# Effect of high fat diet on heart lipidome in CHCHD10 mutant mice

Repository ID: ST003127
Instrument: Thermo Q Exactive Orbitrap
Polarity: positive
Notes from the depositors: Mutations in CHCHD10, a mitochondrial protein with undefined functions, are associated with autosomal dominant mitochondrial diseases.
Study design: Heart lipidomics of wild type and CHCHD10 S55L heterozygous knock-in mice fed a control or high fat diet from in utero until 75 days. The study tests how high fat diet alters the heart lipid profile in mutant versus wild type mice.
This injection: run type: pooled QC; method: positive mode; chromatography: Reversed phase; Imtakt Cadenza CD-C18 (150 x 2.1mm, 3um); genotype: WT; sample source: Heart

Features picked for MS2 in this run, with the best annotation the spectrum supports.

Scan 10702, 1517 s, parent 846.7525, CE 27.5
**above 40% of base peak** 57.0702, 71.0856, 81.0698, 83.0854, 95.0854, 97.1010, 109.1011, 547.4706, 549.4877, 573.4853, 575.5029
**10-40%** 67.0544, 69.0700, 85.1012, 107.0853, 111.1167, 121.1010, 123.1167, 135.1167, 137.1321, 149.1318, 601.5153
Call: Ion C53H100NO6+, likely [M+NH4]+ of C53H96O6; structure open.
Peak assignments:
- m/z 57.0702 C4H9+
- m/z 67.0544 C5H7+
- m/z 69.0700 C5H9+
- m/z 71.0856 C5H11+
- m/z 81.0698 C6H9+
- m/z 83.0854 C6H11+
- m/z 85.1012 C6H13+
- m/z 95.0854 C7H11+
- m/z 97.1010 C7H13+
- m/z 107.0853 C8H11+
- m/z 109.1011 C8H13+
- m/z 111.1167 C8H15+
- m/z 121.1010 C9H13+
- m/z 123.1167 C9H15+
- m/z 135.1167 C10H15+
- m/z 137.1321 C10H17+
- m/z 149.1318 C11H17+
- m/z 547.4706 C35H63O4+
- m/z 549.4877 C35H65O4+
- m/z 573.4853 C37H65O4+
- m/z 575.5029 C37H67O4+

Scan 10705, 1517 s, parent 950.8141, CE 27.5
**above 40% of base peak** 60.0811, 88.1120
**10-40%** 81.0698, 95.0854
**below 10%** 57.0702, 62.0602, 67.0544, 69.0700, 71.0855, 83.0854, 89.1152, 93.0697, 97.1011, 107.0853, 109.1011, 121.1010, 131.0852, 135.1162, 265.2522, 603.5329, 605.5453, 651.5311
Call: The ion is C59H109NNaO6+. Another ion of the same compound would help confirm this.
Peak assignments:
- m/z 57.0702 C4H9+
- m/z 60.0811 C3H10N+
- m/z 62.0602 C2H8NO+
- m/z 67.0544 C5H7+
- m/z 69.0700 C5H9+
- m/z 71.0855 C5H11+
- m/z 81.0698 C6H9+
- m/z 83.0854 C6H11+
- m/z 88.1120 C5H14N+
- m/z 93.0697 C7H9+
- m/z 95.0854 C7H11+
- m/z 97.1011 C7H13+
- m/z 107.0853 C8H11+
- m/z 109.1011 C8H13+
- m/z 121.1010 C9H13+
- m/z 131.0852 C10H11+
- m/z 135.1162 C10H15+
- m/z 265.2522 C18H33O+
- m/z 605.5453 C37H74NaO4+
- m/z 651.5311 C41H72NaO4+

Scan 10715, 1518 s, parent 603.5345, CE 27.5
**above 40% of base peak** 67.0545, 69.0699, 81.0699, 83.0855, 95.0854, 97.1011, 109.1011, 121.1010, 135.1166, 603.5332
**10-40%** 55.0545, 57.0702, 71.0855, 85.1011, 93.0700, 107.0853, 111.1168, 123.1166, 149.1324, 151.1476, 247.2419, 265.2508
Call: Ion C39H71O4+, likely [M+H-H2O]+ of C39H72O5; structure open.
Peak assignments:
- m/z 55.0545 C4H7+
- m/z 57.0702 C4H9+
- m/z 67.0545 C5H7+
- m/z 69.0699 C5H9+
- m/z 71.0855 C5H11+
- m/z 81.0699 C6H9+
- m/z 83.0855 C6H11+
- m/z 85.1011 C6H13+
- m/z 93.0700 C7H9+
- m/z 95.0854 C7H11+
- m/z 97.1011 C7H13+
- m/z 107.0853 C8H11+
- m/z 109.1011 C8H13+
- m/z 111.1168 C8H15+
- m/z 121.1010 C9H13+
- m/z 123.1166 C9H15+
- m/z 135.1166 C10H15+
- m/z 149.1324 C11H17+
- m/z 151.1476 C11H19+
- m/z 247.2419 C18H31+
- m/z 603.5332 C39H71O4+ (precursor)
